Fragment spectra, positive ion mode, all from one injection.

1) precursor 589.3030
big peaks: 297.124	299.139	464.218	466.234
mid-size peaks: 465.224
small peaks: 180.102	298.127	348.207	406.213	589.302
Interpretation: Ion C33H41N4O6+, likely [M+H]+ of C33H40N4O6; structure open. Likely class: Tetrapyrroles and derivatives. Confidence 0.92. Elutes at 225 s.
Peak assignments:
- m/z 180.102 C10H14NO2+
- m/z 297.124 C17H17N2O3+
- m/z 299.139 C17H19N2O3+
- m/z 348.207 C22H26N3O+
- m/z 406.213 C24H28N3O3+
- m/z 464.218 C26H30N3O5+
- m/z 466.234 C26H32N3O5+
- m/z 589.302 C33H41N4O6+ (precursor)

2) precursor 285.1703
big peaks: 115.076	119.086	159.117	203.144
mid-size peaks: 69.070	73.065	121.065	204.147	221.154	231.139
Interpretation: The ion is C15H25O5+. Confidence 0.99. Elutes at 169 s.
Peak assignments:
- m/z 69.070 C5H9+
- m/z 73.065 C4H9O+
- m/z 115.076 C6H11O2+
- m/z 119.086 C9H11+
- m/z 121.065 C8H9O+
- m/z 159.117 C12H15+
- m/z 203.144 C14H19O+ (CH6O4 lost)
- m/z 221.154 C14H21O2+ (CH2O2 + H2O lost)
- m/z 231.139 C15H19O2+ (3 H2O lost)

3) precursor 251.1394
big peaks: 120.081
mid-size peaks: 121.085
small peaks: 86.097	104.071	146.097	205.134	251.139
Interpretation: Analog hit: Phenylalanylvaline | CC(C)C(NC(=O)C(N)Cc1ccccc1)C(=O)O | [M+H]+ | delta -14.0157 | -CH2. That gives C13H18N2O3 ([M+H]+). Likely change: one CH2 fewer (demethylated form or lower homolog). The formula is firmer than the structure. Elutes at 133 s.
Peak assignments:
- m/z 86.097 C5H12N+
- m/z 104.071 C4H10NO2+
- m/z 120.081 C8H10N+
- m/z 205.134 C12H17N2O+ (CH2O2 lost)
- m/z 251.139 C13H19N2O3+ (precursor)

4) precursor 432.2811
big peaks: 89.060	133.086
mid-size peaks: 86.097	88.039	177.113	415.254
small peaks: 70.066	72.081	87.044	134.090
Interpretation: The ion is C18H42NO10+. Likely class: Organooxygen compounds. Confidence 1.00. Elutes at 151 s.
Peak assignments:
- m/z 87.044 C4H7O2+
- m/z 89.060 C4H9O2+
- m/z 133.086 C6H13O3+
- m/z 177.113 C8H17O4+
- m/z 415.254 C18H39O10+ (NH3 lost)

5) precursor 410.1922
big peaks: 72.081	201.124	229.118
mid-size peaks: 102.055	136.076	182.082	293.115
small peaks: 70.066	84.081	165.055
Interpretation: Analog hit: Glu-Val-Phe | CC(C)C(N=C(O)C(N)CCC(=O)O)C(O)=NC(Cc1ccccc1)C(=O)O | [M+H]+ | delta +15.9949 | +O. Likely C19H27N3O7, observed as [M+H]+. Treat the relationship as a lead only. Elutes at 96 s.
Peak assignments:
- m/z 72.081 C4H10N+
- m/z 102.055 C4H8NO2+
- m/z 136.076 C8H10NO+
- m/z 165.055 C9H9O3+
- m/z 182.082 C9H12NO3+
- m/z 201.124 C9H17N2O3+
- m/z 229.118 C10H17N2O4+

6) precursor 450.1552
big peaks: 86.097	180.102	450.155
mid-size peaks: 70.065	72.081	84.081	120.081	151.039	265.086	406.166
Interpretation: Ion C25H24NO7+, likely [M+H]+ of C25H23NO7; structure open. Confidence 0.74. Elutes at 173 s.
Peak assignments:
- m/z 70.065 C4H8N+
- m/z 72.081 C4H10N+
- m/z 84.081 C5H10N+
- m/z 86.097 C5H12N+
- m/z 120.081 C8H10N+
- m/z 151.039 C8H7O3+
- m/z 180.102 C10H14NO2+
- m/z 265.086 C17H13O3+
- m/z 406.166 C24H24NO5+ (CO2 lost)
- m/z 450.155 C25H24NO7+ (precursor)

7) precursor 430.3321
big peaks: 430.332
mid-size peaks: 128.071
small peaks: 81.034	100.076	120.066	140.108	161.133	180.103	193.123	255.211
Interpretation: The ion is C27H44NO3+. Confidence 0.97. Elutes at 207 s.
Peak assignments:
- m/z 81.034 C5H5O+
- m/z 100.076 C5H10NO+
- m/z 120.066 C4H10NO3+
- m/z 128.071 C6H10NO2+
- m/z 140.108 C8H14NO+
- m/z 161.133 C12H17+
- m/z 180.103 C10H14NO2+
- m/z 193.123 C12H17O2+
- m/z 255.211 C19H27+
- m/z 430.332 C27H44NO3+ (precursor)

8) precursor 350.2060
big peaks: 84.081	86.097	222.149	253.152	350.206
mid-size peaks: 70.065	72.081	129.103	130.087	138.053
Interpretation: Ion C16H29N3NaO4+, likely [M+Na]+ of C16H29N3O4; structure open. Confidence 0.91. Elutes at 131 s.
Peak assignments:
- m/z 70.065 C4H8N+
- m/z 72.081 C4H10N+
- m/z 84.081 C5H10N+
- m/z 86.097 C5H12N+
- m/z 129.103 C6H13N2O+
- m/z 130.087 C6H12NO2+
- m/z 138.053 C5H9NNaO2+
- m/z 222.149 C13H20NO2+
- m/z 253.152 C11H22N2NaO3+ (C5H7NO lost)
- m/z 350.206 C16H29N3NaO4+ (precursor)

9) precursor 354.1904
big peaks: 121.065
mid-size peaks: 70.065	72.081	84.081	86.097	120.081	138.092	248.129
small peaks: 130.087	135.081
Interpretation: Ion C18H28NO6+, likely [M+H]+ of C18H27NO6; structure open. Confidence 0.92. Elutes at 139 s.
Peak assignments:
- m/z 70.065 C4H8N+
- m/z 72.081 C4H10N+
- m/z 84.081 C5H10N+
- m/z 86.097 C5H12N+
- m/z 120.081 C8H10N+
- m/z 121.065 C8H9O+
- m/z 130.087 C6H12NO2+
- m/z 135.081 C9H11O+
- m/z 138.092 C8H12NO+
- m/z 248.129 C14H18NO3+

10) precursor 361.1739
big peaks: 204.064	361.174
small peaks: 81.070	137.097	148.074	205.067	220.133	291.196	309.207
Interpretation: The ion is C17H26N2NaO5+. This ion alone may not settle the call. Confidence 0.92. Elutes at 187 s.
Peak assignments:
- m/z 81.070 C6H9+
- m/z 137.097 C9H13O+
- m/z 148.074 C7H11NNaO+
- m/z 204.064 C9H11NNaO3+
- m/z 220.133 C13H18NO2+
- m/z 361.174 C17H26N2NaO5+ (precursor)

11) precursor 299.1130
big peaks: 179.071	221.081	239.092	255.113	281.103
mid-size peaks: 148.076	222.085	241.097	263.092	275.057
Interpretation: Ion C14H19O7+, likely [M+H]+ of C14H18O7; structure open. Confidence 0.93. Elutes at 198 s.
Peak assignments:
- m/z 179.071 C10H11O3+
- m/z 221.081 C12H13O4+ (C2H6O3 lost)
- m/z 239.092 C12H15O5+ (C2H4O2 lost)
- m/z 263.092 C14H15O5+ (2 H2O lost)
- m/z 281.103 C14H17O6+ (H2O lost)

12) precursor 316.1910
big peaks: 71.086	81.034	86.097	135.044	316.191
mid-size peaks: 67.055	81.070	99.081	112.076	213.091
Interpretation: The ion is C19H26NO3+. Likely class: Benzodioxoles. Confidence 1.00. Elutes at 307 s.
Peak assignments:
- m/z 67.055 C5H7+
- m/z 71.086 C5H11+
- m/z 81.034 C5H5O+
- m/z 81.070 C6H9+
- m/z 86.097 C5H12N+
- m/z 99.081 C6H11O+
- m/z 112.076 C6H10NO+
- m/z 135.044 C8H7O2+
- m/z 213.091 C14H13O2+
- m/z 316.191 C19H26NO3+ (precursor)

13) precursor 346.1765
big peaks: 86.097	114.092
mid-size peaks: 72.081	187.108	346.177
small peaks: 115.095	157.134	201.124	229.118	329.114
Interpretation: The ion is C18H24N3O4+. Confidence 0.92. Elutes at 133 s.
Peak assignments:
- m/z 72.081 C4H10N+
- m/z 86.097 C5H12N+
- m/z 114.092 C6H12NO+
- m/z 157.134 C8H17N2O+
- m/z 187.108 C8H15N2O3+
- m/z 201.124 C9H17N2O3+
- m/z 229.118 C10H17N2O4+
- m/z 346.177 C18H24N3O4+ (precursor)

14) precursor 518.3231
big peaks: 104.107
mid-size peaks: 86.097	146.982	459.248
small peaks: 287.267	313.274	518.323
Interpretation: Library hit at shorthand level: LPC 16:0 | C24H50NO7P | [M+Na]+. The spectrum gives chain length, not branching or attachment site. (lysophosphatidylcholine). Elutes at 316 s.
Peak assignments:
- m/z 86.097 C5H12N+
- m/z 104.107 C5H14NO+
- m/z 146.982 C2H5NaO4P+
- m/z 313.274 C19H37O3+
- m/z 459.248 C21H41NaO7P+ (C3H9N lost)
- m/z 518.323 C24H50NNaO7P+ (precursor)

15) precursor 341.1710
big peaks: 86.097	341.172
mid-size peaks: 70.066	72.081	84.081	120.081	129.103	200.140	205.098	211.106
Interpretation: Ion C16H25N2O6+, likely [M+H]+ of C16H24N2O6; structure open. Confidence 0.75. Elutes at 135 s.
Peak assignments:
- m/z 70.066 C4H8N+
- m/z 72.081 C4H10N+
- m/z 84.081 C5H10N+
- m/z 86.097 C5H12N+
- m/z 120.081 C8H10N+
- m/z 129.103 C6H13N2O+
- m/z 205.098 C11H13N2O2+
- m/z 341.172 C16H25N2O6+ (precursor)

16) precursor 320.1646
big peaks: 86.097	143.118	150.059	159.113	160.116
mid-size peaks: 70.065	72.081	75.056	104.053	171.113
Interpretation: Ion C13H26N3O4S+, likely [M+H]+ of C13H25N3O4S; structure open. Confidence 0.98. Elutes at 128 s.
Peak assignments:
- m/z 70.065 C4H8N+
- m/z 72.081 C4H10N+
- m/z 75.056 C2H7N2O+
- m/z 86.097 C5H12N+
- m/z 104.053 C4H10NS+
- m/z 143.118 C7H15N2O+
- m/z 150.059 C5H12NO2S+
- m/z 159.113 C7H15N2O2+
- m/z 160.116 C8H18NS+
- m/z 171.113 C8H15N2O2+
Structure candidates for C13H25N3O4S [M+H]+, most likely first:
- 0.18 Gly-Ile-Met, CCC(C)C(NC(=O)CN)C(=O)NC(CCSC)C(=O)O
- 0.82 something else

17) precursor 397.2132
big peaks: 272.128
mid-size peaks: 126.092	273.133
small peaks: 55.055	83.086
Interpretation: The ion is C23H29N2O4+. Confidence 0.97. Elutes at 184 s.
Peak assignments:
- m/z 55.055 C4H7+
- m/z 83.086 C6H11+
- m/z 126.092 C7H12NO+
- m/z 272.128 C16H18NO3+

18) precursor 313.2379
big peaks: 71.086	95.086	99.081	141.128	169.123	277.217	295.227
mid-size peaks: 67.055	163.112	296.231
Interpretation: The ion is C18H33O4+. Confidence 1.00. Elutes at 251 s.
Peak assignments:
- m/z 67.055 C5H7+
- m/z 71.086 C5H11+
- m/z 95.086 C7H11+
- m/z 99.081 C6H11O+
- m/z 141.128 C9H17O+
- m/z 163.112 C11H15O+
- m/z 169.123 C10H17O2+
- m/z 277.217 C18H29O2+ (2 H2O lost)
- m/z 295.227 C18H31O3+ (H2O lost)

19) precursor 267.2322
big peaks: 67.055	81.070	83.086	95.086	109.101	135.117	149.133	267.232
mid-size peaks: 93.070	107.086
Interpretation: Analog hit: FA 17:2;O | [M+H-H2O]+ | delta +2.0157 | +H2. Ion formula C17H31O2+. Reads as two more hydrogens (a reduced form). The scaffold is a hypothesis. Elutes at 286 s.
Peak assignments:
- m/z 67.055 C5H7+
- m/z 81.070 C6H9+
- m/z 83.086 C6H11+
- m/z 93.070 C7H9+
- m/z 95.086 C7H11+
- m/z 107.086 C8H11+
- m/z 109.101 C8H13+
- m/z 135.117 C10H15+
- m/z 149.133 C11H17+
- m/z 267.232 C17H31O2+ (precursor)

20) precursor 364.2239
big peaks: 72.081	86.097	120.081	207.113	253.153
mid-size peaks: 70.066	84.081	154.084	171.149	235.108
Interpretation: Ion C19H30N3O4+, likely [M+H]+ of C19H29N3O4; structure open. Likely class: Polypeptides. Confidence 0.95. Elutes at 162 s.
Peak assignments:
- m/z 70.066 C4H8N+
- m/z 72.081 C4H10N+
- m/z 84.081 C5H10N+
- m/z 86.097 C5H12N+
- m/z 120.081 C8H10N+
- m/z 171.149 C9H19N2O+
- m/z 207.113 C11H15N2O2+
- m/z 235.108 C12H15N2O3+
Structure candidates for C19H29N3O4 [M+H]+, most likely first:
- 0.11 Val-Val-Phe, CC(C)C(N)C(=O)NC(C(=O)NC(Cc1ccccc1)C(=O)O)C(C)C
- 0.89 something else

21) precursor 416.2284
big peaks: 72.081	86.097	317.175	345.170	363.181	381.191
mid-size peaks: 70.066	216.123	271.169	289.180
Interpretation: The ion is C20H34NO8+. Confidence 0.92. Elutes at 152 s.
Peak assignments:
- m/z 216.123 C10H18NO4+
- m/z 271.169 C18H23O2+
- m/z 289.180 C18H25O3+
- m/z 317.175 C19H25O4+ (CH9NO4 lost)
- m/z 345.170 C20H25O5+ (H9NO3 lost)
- m/z 363.181 C20H27O6+ (2 H2O + NH3 lost)
- m/z 381.191 C20H29O7+ (H2O + NH3 lost)

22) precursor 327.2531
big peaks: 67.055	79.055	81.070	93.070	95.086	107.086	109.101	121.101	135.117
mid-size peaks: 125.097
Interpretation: Ion C19H35O4+, likely [M+H]+ of C19H34O4; structure open. Confidence 0.79. Elutes at 317 s.
Peak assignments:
- m/z 67.055 C5H7+
- m/z 79.055 C6H7+
- m/z 81.070 C6H9+
- m/z 93.070 C7H9+
- m/z 95.086 C7H11+
- m/z 107.086 C8H11+
- m/z 109.101 C8H13+
- m/z 121.101 C9H13+
- m/z 125.097 C8H13O+
- m/z 135.117 C10H15+

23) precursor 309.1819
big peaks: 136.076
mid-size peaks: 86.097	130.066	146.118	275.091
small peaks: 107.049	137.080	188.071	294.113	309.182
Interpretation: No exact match. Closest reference: H-Tyr-Leu-OH, CC(C)CC(NC(=O)C(N)Cc1ccc(O)cc1)C(=O)O ([M+H]+ 295.1652), shifted by +14.0157 (+CH2). Likely C16H24N2O4, observed as [M+H]+. The scaffold is a hypothesis. Elutes at 165 s.
Peak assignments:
- m/z 86.097 C5H12N+
- m/z 136.076 C8H10NO+
- m/z 146.118 C7H16NO2+
- m/z 309.182 C16H25N2O4+ (precursor)

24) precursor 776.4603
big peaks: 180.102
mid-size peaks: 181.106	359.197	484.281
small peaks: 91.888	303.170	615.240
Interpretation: No annotation. Elutes at 266 s.

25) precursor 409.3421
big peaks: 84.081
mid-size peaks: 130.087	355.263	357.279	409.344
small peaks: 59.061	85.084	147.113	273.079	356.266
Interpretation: Ion C24H45N2O3+, likely [M+H]+ of C24H44N2O3; structure open. Confidence 0.90. Elutes at 304 s.
Peak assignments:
- m/z 59.061 C2H7N2+
- m/z 84.081 C5H10N+
- m/z 130.087 C6H12NO2+
- m/z 147.113 C6H15N2O2+
- m/z 409.344 C24H45N2O3+ (precursor)

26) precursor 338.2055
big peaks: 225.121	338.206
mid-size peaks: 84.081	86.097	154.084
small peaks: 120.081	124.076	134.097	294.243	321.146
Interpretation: Ion C15H29N3NaO4+, likely [M+Na]+ of C15H29N3O4; structure open. Confidence 0.91. Elutes at 153 s.
Peak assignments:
- m/z 84.081 C5H10N+
- m/z 86.097 C5H12N+
- m/z 120.081 C8H10N+
- m/z 124.076 C7H10NO+
- m/z 134.097 C9H12N+
- m/z 154.084 C6H13NNaO2+
- m/z 225.121 C9H18N2NaO3+
- m/z 338.206 C15H29N3NaO4+ (precursor)

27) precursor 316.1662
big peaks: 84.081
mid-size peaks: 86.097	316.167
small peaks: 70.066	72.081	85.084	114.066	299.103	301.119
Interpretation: Tentative composition C17H22N3O3+. This ion alone may not settle the call. Confidence 0.83. Elutes at 137 s.
Peak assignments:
- m/z 70.066 C4H8N+
- m/z 72.081 C4H10N+
- m/z 84.081 C5H10N+
- m/z 86.097 C5H12N+
- m/z 114.066 C4H8N3O+
- m/z 316.167 C17H22N3O3+ (precursor)

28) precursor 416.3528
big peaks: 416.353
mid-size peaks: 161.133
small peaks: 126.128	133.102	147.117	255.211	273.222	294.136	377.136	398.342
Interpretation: Tentative: Tomatidine (C27H45NO2, [M+H]+), CC1CCC2(NC1)OC1CC3C4CCC5CC(O)CCC5(C)C4CCC3(C)C1C2C, or a close isomer. (Lipids and lipid-like molecules > Steroids and steroid derivatives). Elutes at 250 s.
Peak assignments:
- m/z 126.128 C8H16N+
- m/z 147.117 C11H15+
- m/z 161.133 C12H17+
- m/z 255.211 C19H27+
- m/z 273.222 C19H29O+
- m/z 398.342 C27H44NO+ (H2O lost)
- m/z 416.353 C27H46NO2+ (precursor)

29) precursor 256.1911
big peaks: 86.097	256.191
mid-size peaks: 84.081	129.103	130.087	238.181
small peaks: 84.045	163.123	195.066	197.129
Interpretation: The ion is C14H26NO3+. Confidence 0.94. Elutes at 132 s.
Peak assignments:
- m/z 84.045 C4H6NO+
- m/z 84.081 C5H10N+
- m/z 86.097 C5H12N+
- m/z 130.087 C6H12NO2+
- m/z 238.181 C14H24NO2+ (H2O lost)
- m/z 256.191 C14H26NO3+ (precursor)

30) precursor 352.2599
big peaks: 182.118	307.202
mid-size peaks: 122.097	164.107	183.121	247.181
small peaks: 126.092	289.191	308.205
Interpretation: Tentative composition C19H34N3O3+. Confidence 0.82. Elutes at 219 s.
Peak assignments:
- m/z 122.097 C8H12N+
- m/z 126.092 C7H12NO+
- m/z 164.107 C10H14NO+
- m/z 182.118 C10H16NO2+
- m/z 247.181 C15H23N2O+
- m/z 289.191 C17H25N2O2+ (C2H9NO lost)
- m/z 307.202 C17H27N2O3+ (C2H7N lost)

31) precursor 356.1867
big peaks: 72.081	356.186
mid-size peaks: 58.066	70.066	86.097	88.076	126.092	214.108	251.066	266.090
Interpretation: The ion is C21H26NO4+. Confidence 0.97. Elutes at 150 s.
Peak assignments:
- m/z 58.066 C3H8N+
- m/z 70.066 C4H8N+
- m/z 72.081 C4H10N+
- m/z 86.097 C5H12N+
- m/z 88.076 C4H10NO+
- m/z 126.092 C7H12NO+
- m/z 214.108 C10H16NO4+
- m/z 356.186 C21H26NO4+ (precursor)

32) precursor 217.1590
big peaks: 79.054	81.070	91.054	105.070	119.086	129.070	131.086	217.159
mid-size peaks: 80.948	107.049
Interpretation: The ion is C15H21O+. Confidence 1.00. Elutes at 270 s.
Peak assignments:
- m/z 79.054 C6H7+
- m/z 81.070 C6H9+
- m/z 91.054 C7H7+
- m/z 105.070 C8H9+
- m/z 107.049 C7H7O+
- m/z 119.086 C9H11+ (C6H10O lost)
- m/z 129.070 C10H9+ (C5H12O lost)
- m/z 131.086 C10H11+ (C5H10O lost)
- m/z 217.159 C15H21O+ (precursor)

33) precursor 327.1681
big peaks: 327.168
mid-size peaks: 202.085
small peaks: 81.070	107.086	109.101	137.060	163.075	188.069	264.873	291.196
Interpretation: The ion is C17H24N2NaO3+. This ion alone may not settle the call. Confidence 0.93. Elutes at 188 s.
Peak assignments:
- m/z 81.070 C6H9+
- m/z 107.086 C8H11+
- m/z 109.101 C8H13+
- m/z 137.060 C8H9O2+
- m/z 163.075 C10H11O2+
- m/z 188.069 C9H11NNaO2+
- m/z 202.085 C10H13NNaO2+
- m/z 327.168 C17H24N2NaO3+ (precursor)

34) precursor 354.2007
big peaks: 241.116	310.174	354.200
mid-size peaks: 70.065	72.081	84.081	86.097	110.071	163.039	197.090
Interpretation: Ion C15H29N3NaO5+, likely [M+Na]+ of C15H29N3O5; structure open. Confidence 0.92. Elutes at 128 s.
Peak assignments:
- m/z 70.065 C4H8N+
- m/z 72.081 C4H10N+
- m/z 84.081 C5H10N+
- m/z 86.097 C5H12N+
- m/z 110.071 C5H8N3+
- m/z 163.039 C9H7O3+
- m/z 197.090 C7H14N2NaO3+
- m/z 241.116 C9H18N2NaO4+
- m/z 310.174 C13H25N3NaO4+ (C2H4O lost)
- m/z 354.200 C15H29N3NaO5+ (precursor)

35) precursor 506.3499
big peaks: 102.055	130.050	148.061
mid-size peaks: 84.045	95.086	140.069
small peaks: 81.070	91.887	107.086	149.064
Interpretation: The ion is C29H48NO6+. Likely class: Steroids and steroid derivatives. Confidence 0.95. Elutes at 262 s.
Peak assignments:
- m/z 81.070 C6H9+
- m/z 84.045 C4H6NO+
- m/z 95.086 C7H11+
- m/z 102.055 C4H8NO2+
- m/z 107.086 C8H11+
- m/z 130.050 C5H8NO3+
- m/z 148.061 C5H10NO4+

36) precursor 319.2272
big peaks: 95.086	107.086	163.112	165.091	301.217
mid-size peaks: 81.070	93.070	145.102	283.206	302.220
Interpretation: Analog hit: Androsterone | CC12CCC3C(CCC4CC(O)CCC43C)C1CCC2=O | [M+H-H2O]+ | delta +46.0055 | +CH2O2. Ion formula C20H31O3+. The scaffold is a hypothesis. Elutes at 257 s.
Peak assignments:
- m/z 81.070 C6H9+
- m/z 93.070 C7H9+
- m/z 95.086 C7H11+
- m/z 107.086 C8H11+
- m/z 145.102 C11H13+
- m/z 163.112 C11H15O+
- m/z 165.091 C10H13O2+
- m/z 301.217 C20H29O2+ (H2O lost)

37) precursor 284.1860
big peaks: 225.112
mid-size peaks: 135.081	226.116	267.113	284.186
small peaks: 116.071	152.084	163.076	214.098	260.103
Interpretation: The ion is C15H26NO4+. Confidence 0.93. Elutes at 163 s.
Peak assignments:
- m/z 116.071 C5H10NO2+
- m/z 135.081 C9H11O+
- m/z 225.112 C12H17O4+ (C3H9N lost)
- m/z 284.186 C15H26NO4+ (precursor)

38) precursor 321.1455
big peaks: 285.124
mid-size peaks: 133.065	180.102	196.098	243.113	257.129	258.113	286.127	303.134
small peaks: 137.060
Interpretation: Tentative composition C16H21N2O5+. Confidence 0.81. Elutes at 179 s.
Peak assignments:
- m/z 133.065 C9H9O+
- m/z 137.060 C8H9O2+
- m/z 180.102 C10H14NO2+
- m/z 196.098 C10H14NO3+
- m/z 243.113 C14H15N2O2+ (C2H6O3 lost)
- m/z 257.129 C15H17N2O2+ (CH2O2 + H2O lost)
- m/z 258.113 C15H16NO3+ (CH5NO2 lost)
- m/z 285.124 C16H17N2O3+ (2 H2O lost)
- m/z 303.134 C16H19N2O4+ (H2O lost)

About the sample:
Sample origin: Homo sapiens
MS platform: Q Exactive
Study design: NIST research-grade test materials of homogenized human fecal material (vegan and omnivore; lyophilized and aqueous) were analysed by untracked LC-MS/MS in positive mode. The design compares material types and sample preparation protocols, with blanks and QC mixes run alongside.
Treatment: omnivore diet
Material form: aqueous
Extract: methanol-water (1:1)
Method: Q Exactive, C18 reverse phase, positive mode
Material: feces
Data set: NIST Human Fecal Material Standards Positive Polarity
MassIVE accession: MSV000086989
